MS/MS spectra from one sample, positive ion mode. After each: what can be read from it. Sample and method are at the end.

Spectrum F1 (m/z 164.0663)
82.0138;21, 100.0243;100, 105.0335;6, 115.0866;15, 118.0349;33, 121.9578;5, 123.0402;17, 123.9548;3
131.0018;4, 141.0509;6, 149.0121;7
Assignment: No confident match or formula. Observed at 379 s.

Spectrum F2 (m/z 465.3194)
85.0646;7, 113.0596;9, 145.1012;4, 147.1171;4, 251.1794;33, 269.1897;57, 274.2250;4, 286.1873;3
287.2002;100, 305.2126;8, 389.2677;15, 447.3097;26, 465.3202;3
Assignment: Likely formula C27H44O6 ([M+H]+, ion C27H45O6+). Likely class: Steroids and steroid derivatives. (p = 0.96). Observed at 381 s.
Peaks: 465.3202 C27H45O6+ precursor | 447.3097 C27H43O5+ | 389.2677 C24H37O4+ | 287.2002 C19H27O2+ | 251.1794 C19H23+ | 145.1012 C11H13+ | 113.0596 C6H9O2+ | 85.0646 C5H9O+
Candidates for C27H44O6 [M+H]+, with the chance of each: atroviolacegenin, CC1C2C(CC3C4CC(O)C5CC(O)C(O)CC5(C)C4CCC32C)OC12CCC(CO)CO2, p=0.30 | something else, p=0.70

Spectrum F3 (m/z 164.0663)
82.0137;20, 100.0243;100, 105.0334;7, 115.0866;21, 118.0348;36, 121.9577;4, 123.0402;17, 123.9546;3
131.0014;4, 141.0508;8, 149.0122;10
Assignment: No annotation. Observed at 391 s.

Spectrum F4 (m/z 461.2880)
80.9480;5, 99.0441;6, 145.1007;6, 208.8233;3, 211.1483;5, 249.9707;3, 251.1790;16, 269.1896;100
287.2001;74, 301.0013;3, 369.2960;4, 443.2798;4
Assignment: Likely formula C27H40O6 ([M+H]+, ion C27H41O6+). Likely class: Steroids and steroid derivatives. (p = 0.84). Observed at 391 s.
Peaks: 443.2798 C27H39O5+ | 287.2001 C19H27O2+ | 269.1896 C19H25O+ | 251.1790 C19H23+ | 211.1483 C16H19+ | 145.1007 C11H13+ | 99.0441 C5H7O2+

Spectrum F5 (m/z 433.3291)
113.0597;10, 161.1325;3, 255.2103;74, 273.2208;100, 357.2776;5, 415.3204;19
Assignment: Composition C27H45O4+; not identified further. (p = 1.00). Observed at 392 s.
Peaks: 415.3204 C27H43O3+ | 357.2776 C24H37O2+ | 273.2208 C19H29O+ | 255.2103 C19H27+ | 113.0597 C6H9O2+

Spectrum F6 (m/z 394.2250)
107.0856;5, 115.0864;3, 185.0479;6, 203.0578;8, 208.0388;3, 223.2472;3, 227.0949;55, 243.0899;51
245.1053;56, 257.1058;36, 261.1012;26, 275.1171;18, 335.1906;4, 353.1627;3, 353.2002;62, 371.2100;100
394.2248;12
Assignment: Unassigned. Observed at 395 s.

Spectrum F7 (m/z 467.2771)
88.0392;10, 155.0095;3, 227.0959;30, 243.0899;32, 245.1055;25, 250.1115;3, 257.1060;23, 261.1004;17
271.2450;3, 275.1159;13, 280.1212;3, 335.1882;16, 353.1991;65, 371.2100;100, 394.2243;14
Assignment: No confident match or formula. Observed at 395 s.

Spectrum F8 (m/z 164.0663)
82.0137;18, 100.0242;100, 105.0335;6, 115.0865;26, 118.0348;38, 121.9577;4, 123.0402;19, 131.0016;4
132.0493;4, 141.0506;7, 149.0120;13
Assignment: Unknown. Observed at 396 s.

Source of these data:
Sample origin: Ceratotherium simum
Mass spectrometer: Q Exactive
Study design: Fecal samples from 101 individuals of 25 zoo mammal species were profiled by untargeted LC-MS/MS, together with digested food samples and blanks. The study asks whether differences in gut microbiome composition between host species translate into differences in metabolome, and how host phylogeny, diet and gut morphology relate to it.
Extract: 50% methanol
Material: feces
Method: LC-MS/MS, Q Exactive, DDA
Data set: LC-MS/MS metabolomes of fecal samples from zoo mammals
Keywords: Feces
